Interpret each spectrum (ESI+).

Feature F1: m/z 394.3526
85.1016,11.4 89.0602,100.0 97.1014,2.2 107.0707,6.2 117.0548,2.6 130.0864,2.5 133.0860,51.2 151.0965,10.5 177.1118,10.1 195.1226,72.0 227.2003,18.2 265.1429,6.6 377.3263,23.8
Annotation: C21H48NO5+; most likely C21H44O5 as [M+NH4]+. No structure assigned. Observed at 665 s.
Annotated peaks: 377.3263: C21H45O5+ (loss of NH3); 195.1226: C8H19O5+; 151.0965: C6H15O4+; 107.0707: C4H11O3+; 85.1016: C6H13+
Candidates for C21H44O5 [M+NH4]+, with the chance of each: 2-[2-[2-(2-tridecoxyethoxy)ethoxy]ethoxy]ethanol, CCCCCCCCCCCCCOCCOCCOCCOCCO: 13%; 2-[2-[2-(2-tridecan-7-yloxyethoxy)ethoxy]ethoxy]ethanol, CCCCCCC(CCCCCC)OCCOCCOCCOCCO: 6%; CCCCCCCCCCCC(C)OCCOCCOCCOCCO (in silico): 4%; other: 77%

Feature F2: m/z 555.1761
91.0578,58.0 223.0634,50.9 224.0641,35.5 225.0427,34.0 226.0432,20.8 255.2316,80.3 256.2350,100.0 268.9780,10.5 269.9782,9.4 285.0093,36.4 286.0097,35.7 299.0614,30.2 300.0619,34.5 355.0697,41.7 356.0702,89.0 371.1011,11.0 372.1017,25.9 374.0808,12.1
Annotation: No annotation. Observed at 667 s.

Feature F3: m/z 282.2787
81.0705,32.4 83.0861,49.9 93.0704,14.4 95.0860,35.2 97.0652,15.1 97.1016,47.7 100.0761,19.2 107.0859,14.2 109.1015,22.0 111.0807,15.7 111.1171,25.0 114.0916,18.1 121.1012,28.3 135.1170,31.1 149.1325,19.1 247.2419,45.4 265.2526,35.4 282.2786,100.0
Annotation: C18H35NO, seen as [M+H]+: FA 18:1 amide. (fatty acid amide). Observed at 668 s.
Annotated peaks: 282.2786: precursor; 265.2526: C18H33O+ (loss of NH3); 247.2419: C18H31+ (loss of H2O + NH3); 149.1325: C11H17+; 135.1170: C10H15+; 121.1012: C9H13+; 114.0916: C6H12NO+; 111.1171: C8H15+; 111.0807: C7H11O+; 109.1015: C8H13+; 107.0859: C8H11+; 100.0761: C5H10NO+; 97.1016: C7H13+; 97.0652: C6H9O+; 95.0860: C7H11+; 93.0704: C7H9+; 83.0861: C6H11+; 81.0705: C6H9+

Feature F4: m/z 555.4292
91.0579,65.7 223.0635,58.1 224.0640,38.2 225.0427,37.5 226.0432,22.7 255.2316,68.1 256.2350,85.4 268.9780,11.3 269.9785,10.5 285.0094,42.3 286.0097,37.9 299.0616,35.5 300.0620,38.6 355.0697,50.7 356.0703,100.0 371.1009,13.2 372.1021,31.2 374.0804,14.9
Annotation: Unknown. Observed at 669 s.

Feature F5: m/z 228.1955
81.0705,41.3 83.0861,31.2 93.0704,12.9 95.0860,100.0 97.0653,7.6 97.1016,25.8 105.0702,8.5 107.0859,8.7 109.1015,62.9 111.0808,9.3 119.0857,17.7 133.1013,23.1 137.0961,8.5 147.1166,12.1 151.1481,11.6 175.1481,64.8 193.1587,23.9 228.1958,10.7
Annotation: Composition C13H26NO2+; not identified further. Observed at 672 s.
Annotated peaks: 228.1958: precursor; 193.1587: C13H21O+ (loss of H2O + NH3); 175.1481: C13H19+ (loss of 2 H2O + NH3); 151.1481: C11H19+ (loss of C2H7NO2); 147.1166: C11H15+ (loss of C2H11NO2); 119.0857: C9H11+; 111.0808: C7H11O+; 109.1015: C8H13+; 107.0859: C8H11+; 105.0702: C8H9+; 97.1016: C7H13+; 97.0653: C6H9O+; 95.0860: C7H11+; 93.0704: C7H9+; 83.0861: C6H11+; 81.0705: C6H9+

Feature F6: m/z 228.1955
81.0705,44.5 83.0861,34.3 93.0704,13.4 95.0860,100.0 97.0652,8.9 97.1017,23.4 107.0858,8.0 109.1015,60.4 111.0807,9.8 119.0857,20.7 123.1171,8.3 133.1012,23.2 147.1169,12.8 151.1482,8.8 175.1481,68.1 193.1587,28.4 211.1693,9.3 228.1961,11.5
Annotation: Composition C13H26NO2+; not identified further. Likely class: Fatty Acyls. Observed at 677 s.
Annotated peaks: 228.1961: precursor; 211.1693: C13H23O2+ (loss of NH3); 193.1587: C13H21O+ (loss of H2O + NH3); 175.1481: C13H19+ (loss of 2 H2O + NH3); 151.1482: C11H19+ (loss of C2H7NO2); 147.1169: C11H15+ (loss of C2H11NO2); 123.1171: C9H15+; 119.0857: C9H11+; 111.0807: C7H11O+; 109.1015: C8H13+; 107.0858: C8H11+; 97.1017: C7H13+; 97.0652: C6H9O+; 95.0860: C7H11+; 93.0704: C7H9+; 83.0861: C6H11+; 81.0705: C6H9+

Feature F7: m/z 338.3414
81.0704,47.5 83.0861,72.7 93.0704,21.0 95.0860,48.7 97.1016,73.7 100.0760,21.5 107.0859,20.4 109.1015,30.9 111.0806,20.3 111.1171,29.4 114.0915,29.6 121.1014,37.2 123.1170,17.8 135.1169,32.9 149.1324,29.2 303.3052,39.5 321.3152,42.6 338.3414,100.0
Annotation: Composition C22H44NO+; not identified further. Likely class: Fatty Acyls. Observed at 684 s.
Annotated peaks: 338.3414: precursor; 321.3152: C22H41O+ (loss of NH3); 303.3052: C22H39+ (loss of H2O + NH3); 149.1324: C11H17+; 135.1169: C10H15+; 123.1170: C9H15+; 121.1014: C9H13+; 114.0915: C6H12NO+; 111.1171: C8H15+; 111.0806: C7H11O+; 109.1015: C8H13+; 107.0859: C8H11+; 100.0760: C5H10NO+; 97.1016: C7H13+; 95.0860: C7H11+; 93.0704: C7H9+; 83.0861: C6H11+; 81.0704: C6H9+

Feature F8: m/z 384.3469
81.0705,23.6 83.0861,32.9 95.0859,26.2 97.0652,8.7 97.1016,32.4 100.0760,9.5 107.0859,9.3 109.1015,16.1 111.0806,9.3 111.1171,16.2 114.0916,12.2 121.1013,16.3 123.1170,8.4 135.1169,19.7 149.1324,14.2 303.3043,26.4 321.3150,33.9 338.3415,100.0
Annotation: C23H46NO3+; most likely C23H45NO3 as [M+H]+. No structure assigned. Observed at 684 s.
Annotated peaks: 338.3415: C22H44NO+ (loss of CH2O2); 321.3150: C22H41O+ (loss of CH5NO2); 149.1324: C11H17+; 135.1169: C10H15+; 123.1170: C9H15+; 121.1013: C9H13+; 114.0916: C6H12NO+; 111.1171: C8H15+; 111.0806: C7H11O+; 109.1015: C8H13+; 107.0859: C8H11+; 100.0760: C5H10NO+; 97.1016: C7H13+; 97.0652: C6H9O+; 95.0859: C7H11+; 83.0861: C6H11+; 81.0705: C6H9+
Candidates for C23H45NO3 [M+H]+, with the chance of each: 23-amino-23-oxotricosanoic acid, NC(=O)CCCCCCCCCCCCCCCCCCCCCC(=O)O: 14%; other: 86%

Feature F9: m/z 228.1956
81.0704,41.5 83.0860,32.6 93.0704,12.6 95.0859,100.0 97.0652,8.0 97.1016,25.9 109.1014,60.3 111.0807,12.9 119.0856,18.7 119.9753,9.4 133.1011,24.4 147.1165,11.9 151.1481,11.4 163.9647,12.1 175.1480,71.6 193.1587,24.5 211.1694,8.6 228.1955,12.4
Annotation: Composition C13H26NO2+; not identified further. Likely class: Fatty Acyls. Observed at 688 s.
Annotated peaks: 228.1955: precursor; 211.1694: C13H23O2+ (loss of NH3); 193.1587: C13H21O+ (loss of H2O + NH3); 175.1480: C13H19+ (loss of 2 H2O + NH3); 151.1481: C11H19+ (loss of C2H7NO2); 147.1165: C11H15+ (loss of C2H11NO2); 119.0856: C9H11+; 111.0807: C7H11O+; 109.1014: C8H13+; 97.1016: C7H13+; 97.0652: C6H9O+; 95.0859: C7H11+; 93.0704: C7H9+; 83.0860: C6H11+; 81.0704: C6H9+

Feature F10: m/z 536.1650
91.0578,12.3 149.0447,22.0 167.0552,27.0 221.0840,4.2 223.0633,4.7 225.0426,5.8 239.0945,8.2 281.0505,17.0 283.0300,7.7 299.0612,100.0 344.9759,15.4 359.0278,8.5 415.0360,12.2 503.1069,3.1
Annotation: No annotation. Observed at 691 s.

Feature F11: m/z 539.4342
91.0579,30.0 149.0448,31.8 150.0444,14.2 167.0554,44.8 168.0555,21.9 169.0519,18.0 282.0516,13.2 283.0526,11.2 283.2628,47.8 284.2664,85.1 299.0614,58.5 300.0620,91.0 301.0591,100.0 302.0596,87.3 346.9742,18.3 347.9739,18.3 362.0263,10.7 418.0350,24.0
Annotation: No confident match or formula. Observed at 693 s.

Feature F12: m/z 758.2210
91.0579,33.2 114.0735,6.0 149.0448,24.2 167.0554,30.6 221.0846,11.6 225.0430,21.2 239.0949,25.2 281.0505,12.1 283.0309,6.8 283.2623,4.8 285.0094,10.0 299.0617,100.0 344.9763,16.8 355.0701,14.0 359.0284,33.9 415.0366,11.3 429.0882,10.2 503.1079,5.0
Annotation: Unassigned. Observed at 695 s.

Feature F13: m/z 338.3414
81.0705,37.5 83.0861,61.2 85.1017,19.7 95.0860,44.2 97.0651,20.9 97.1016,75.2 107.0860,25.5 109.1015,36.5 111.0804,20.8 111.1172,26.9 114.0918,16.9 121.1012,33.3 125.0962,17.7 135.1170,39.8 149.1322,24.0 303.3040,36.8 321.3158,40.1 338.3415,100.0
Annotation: Composition C22H44NO+; not identified further. Observed at 696 s.
Annotated peaks: 338.3415: precursor; 321.3158: C22H41O+ (loss of NH3); 149.1322: C11H17+; 135.1170: C10H15+; 125.0962: C8H13O+; 121.1012: C9H13+; 114.0918: C6H12NO+; 111.1172: C8H15+; 111.0804: C7H11O+; 109.1015: C8H13+; 107.0860: C8H11+; 97.1016: C7H13+; 97.0651: C6H9O+; 95.0860: C7H11+; 85.1017: C6H13+; 83.0861: C6H11+; 81.0705: C6H9+

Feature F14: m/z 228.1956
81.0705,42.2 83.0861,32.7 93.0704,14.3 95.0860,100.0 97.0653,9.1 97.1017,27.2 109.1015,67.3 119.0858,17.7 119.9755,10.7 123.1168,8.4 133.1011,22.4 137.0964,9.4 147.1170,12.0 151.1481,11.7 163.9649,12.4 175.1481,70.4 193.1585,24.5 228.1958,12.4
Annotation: Composition C13H26NO2+; not identified further. Observed at 696 s.
Annotated peaks: 228.1958: precursor; 193.1585: C13H21O+ (loss of H2O + NH3); 175.1481: C13H19+ (loss of 2 H2O + NH3); 151.1481: C11H19+ (loss of C2H7NO2); 147.1170: C11H15+ (loss of C2H11NO2); 123.1168: C9H15+; 119.0858: C9H11+; 109.1015: C8H13+; 97.1017: C7H13+; 97.0653: C6H9O+; 95.0860: C7H11+; 93.0704: C7H9+; 83.0861: C6H11+; 81.0705: C6H9+

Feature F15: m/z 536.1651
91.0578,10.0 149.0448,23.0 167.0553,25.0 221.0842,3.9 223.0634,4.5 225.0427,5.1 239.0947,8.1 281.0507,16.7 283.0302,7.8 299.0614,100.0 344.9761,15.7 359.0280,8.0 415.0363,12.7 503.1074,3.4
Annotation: No annotation. Observed at 697 s.

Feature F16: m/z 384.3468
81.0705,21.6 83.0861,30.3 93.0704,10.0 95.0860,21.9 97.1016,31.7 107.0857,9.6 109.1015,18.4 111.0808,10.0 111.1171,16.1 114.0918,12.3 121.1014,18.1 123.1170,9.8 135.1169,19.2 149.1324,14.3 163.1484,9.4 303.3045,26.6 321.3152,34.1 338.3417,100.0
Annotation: C23H46NO3+; most likely C23H45NO3 as [M+H]+. No structure assigned. Observed at 697 s.
Annotated peaks: 338.3417: C22H44NO+ (loss of CH2O2); 321.3152: C22H41O+ (loss of CH5NO2); 303.3045: C22H39+ (loss of CH7NO3); 163.1484: C12H19+; 149.1324: C11H17+; 135.1169: C10H15+; 123.1170: C9H15+; 121.1014: C9H13+; 114.0918: C6H12NO+; 111.1171: C8H15+; 111.0808: C7H11O+; 109.1015: C8H13+; 107.0857: C8H11+; 97.1016: C7H13+; 95.0860: C7H11+; 93.0704: C7H9+; 83.0861: C6H11+; 81.0705: C6H9+
Candidates for C23H45NO3 [M+H]+, with the chance of each: 23-amino-23-oxotricosanoic acid, NC(=O)CCCCCCCCCCCCCCCCCCCCCC(=O)O: 14%; other: 86%

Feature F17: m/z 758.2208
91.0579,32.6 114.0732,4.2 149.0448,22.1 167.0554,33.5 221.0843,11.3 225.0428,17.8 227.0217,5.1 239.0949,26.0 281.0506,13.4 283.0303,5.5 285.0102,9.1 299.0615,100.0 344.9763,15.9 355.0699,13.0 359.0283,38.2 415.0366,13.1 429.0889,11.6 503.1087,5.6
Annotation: Unknown. Observed at 701 s.

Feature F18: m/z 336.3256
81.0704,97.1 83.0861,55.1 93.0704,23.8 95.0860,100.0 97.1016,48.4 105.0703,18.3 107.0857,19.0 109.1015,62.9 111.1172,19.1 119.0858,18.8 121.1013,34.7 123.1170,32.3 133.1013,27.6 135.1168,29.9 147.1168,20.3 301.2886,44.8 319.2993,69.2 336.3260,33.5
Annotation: C22H42NO+; most likely C22H41NO as [M+H]+. No structure assigned. Observed at 701 s.
Annotated peaks: 336.3260: precursor; 319.2993: C22H39O+ (loss of NH3); 147.1168: C11H15+; 135.1168: C10H15+; 123.1170: C9H15+; 121.1013: C9H13+; 119.0858: C9H11+; 111.1172: C8H15+; 109.1015: C8H13+; 107.0857: C8H11+; 105.0703: C8H9+; 97.1016: C7H13+; 95.0860: C7H11+; 93.0704: C7H9+; 83.0861: C6H11+; 81.0704: C6H9+

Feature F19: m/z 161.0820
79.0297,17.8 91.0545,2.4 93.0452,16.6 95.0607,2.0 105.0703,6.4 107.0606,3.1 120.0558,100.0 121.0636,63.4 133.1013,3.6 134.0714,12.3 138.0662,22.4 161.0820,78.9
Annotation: Composition C8H9N4+; not identified further. Observed at 701 s.
Annotated peaks: 161.0820: precursor; 134.0714: C7H8N3+ (loss of HCN); 121.0636: C6H7N3+•; 120.0558: C6H6N3+ (loss of C2H3N); 93.0452: C5H5N2+ (loss of C3H4N2); 79.0297: C4H3N2+ (loss of C4H6N2)

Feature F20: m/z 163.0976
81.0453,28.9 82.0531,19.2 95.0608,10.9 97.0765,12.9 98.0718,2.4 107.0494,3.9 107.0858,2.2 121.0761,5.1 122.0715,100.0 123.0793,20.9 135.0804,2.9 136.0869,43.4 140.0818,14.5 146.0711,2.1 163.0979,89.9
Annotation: Composition C8H11N4+; not identified further. Observed at 702 s.
Annotated peaks: 163.0979: precursor; 136.0869: C7H10N3+ (loss of HCN); 123.0793: C6H9N3+•; 122.0715: C6H8N3+ (loss of C2H3N); 121.0761: C7H9N2+ (loss of CH2N2); 97.0765: C5H9N2+ (loss of C3H2N2); 95.0608: C5H7N2+ (loss of C3H4N2); 81.0453: C4H5N2+ (loss of C4H6N2)

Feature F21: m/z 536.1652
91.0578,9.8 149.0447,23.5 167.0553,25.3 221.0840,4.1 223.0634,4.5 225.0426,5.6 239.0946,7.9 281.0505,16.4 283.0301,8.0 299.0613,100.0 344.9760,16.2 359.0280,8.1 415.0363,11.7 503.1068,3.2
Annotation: Unknown. Observed at 703 s.

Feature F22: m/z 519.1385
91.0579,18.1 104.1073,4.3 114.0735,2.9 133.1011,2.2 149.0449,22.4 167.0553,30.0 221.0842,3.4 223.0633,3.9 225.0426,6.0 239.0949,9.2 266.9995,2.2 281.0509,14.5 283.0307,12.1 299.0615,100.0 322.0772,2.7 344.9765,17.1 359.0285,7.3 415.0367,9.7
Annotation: Unknown. Observed at 703 s.

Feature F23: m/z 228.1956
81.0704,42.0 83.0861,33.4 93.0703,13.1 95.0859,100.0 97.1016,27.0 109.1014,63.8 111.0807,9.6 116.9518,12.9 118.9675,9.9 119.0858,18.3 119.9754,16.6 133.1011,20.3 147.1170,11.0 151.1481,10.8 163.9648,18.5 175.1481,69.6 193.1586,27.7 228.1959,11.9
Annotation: Composition C13H26NO2+; not identified further. Observed at 705 s.
Annotated peaks: 228.1959: precursor; 193.1586: C13H21O+ (loss of H2O + NH3); 175.1481: C13H19+ (loss of 2 H2O + NH3); 151.1481: C11H19+ (loss of C2H7NO2); 147.1170: C11H15+ (loss of C2H11NO2); 119.0858: C9H11+; 111.0807: C7H11O+; 109.1014: C8H13+; 97.1016: C7H13+; 95.0859: C7H11+; 93.0703: C7H9+; 83.0861: C6H11+; 81.0704: C6H9+

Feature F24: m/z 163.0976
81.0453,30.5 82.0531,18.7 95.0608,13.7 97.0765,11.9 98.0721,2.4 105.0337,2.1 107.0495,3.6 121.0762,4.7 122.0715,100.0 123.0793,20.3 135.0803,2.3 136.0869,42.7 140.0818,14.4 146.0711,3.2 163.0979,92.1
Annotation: Composition C8H11N4+; not identified further. Observed at 709 s.
Annotated peaks: 163.0979: precursor; 136.0869: C7H10N3+ (loss of HCN); 123.0793: C6H9N3+•; 122.0715: C6H8N3+ (loss of C2H3N); 121.0762: C7H9N2+ (loss of CH2N2); 97.0765: C5H9N2+ (loss of C3H2N2); 95.0608: C5H7N2+ (loss of C3H4N2); 81.0453: C4H5N2+ (loss of C4H6N2)

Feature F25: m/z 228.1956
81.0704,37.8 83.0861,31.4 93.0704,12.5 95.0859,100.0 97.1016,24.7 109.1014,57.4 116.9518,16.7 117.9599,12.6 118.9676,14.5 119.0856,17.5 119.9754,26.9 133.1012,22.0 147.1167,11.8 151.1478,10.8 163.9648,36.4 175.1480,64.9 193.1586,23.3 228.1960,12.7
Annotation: Composition C13H26NO2+; not identified further. Observed at 712 s.
Annotated peaks: 228.1960: precursor; 193.1586: C13H21O+ (loss of H2O + NH3); 175.1480: C13H19+ (loss of 2 H2O + NH3); 151.1478: C11H19+ (loss of C2H7NO2); 147.1167: C11H15+ (loss of C2H11NO2); 119.0856: C9H11+; 109.1014: C8H13+; 97.1016: C7H13+; 95.0859: C7H11+; 93.0704: C7H9+; 83.0861: C6H11+; 81.0704: C6H9+

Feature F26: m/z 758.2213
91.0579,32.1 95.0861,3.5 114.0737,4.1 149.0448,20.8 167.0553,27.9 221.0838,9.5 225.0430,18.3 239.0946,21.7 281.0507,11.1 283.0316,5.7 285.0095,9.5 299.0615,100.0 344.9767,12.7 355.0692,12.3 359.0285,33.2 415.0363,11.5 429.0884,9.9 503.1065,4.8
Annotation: Unassigned. Observed at 713 s.

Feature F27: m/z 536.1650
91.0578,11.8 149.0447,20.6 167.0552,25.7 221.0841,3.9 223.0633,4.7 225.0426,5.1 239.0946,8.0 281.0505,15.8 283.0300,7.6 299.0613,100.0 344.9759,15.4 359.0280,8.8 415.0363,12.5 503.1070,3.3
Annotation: No annotation. Observed at 715 s.

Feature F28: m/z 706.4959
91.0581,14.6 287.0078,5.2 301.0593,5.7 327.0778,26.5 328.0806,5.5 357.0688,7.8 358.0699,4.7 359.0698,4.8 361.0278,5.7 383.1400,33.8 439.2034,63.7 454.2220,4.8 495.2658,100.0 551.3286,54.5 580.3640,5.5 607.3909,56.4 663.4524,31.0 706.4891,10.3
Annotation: Unknown. Observed at 717 s.

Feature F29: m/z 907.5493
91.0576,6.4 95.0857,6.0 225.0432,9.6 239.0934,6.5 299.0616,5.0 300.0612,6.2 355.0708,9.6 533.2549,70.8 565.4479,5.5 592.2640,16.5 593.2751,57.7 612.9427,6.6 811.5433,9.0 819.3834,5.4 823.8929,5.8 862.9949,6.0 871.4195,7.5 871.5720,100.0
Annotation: Unassigned. Observed at 718 s.

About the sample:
Source given for the study: environmental samples
MS platform: Q Exactive
Preparation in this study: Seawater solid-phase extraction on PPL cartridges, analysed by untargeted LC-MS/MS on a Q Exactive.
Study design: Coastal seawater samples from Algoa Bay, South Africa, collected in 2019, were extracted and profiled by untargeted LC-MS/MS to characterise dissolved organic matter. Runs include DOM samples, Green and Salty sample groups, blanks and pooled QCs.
Extract: PPL solid-phase extraction
Material: coastal sea water DOM
Project: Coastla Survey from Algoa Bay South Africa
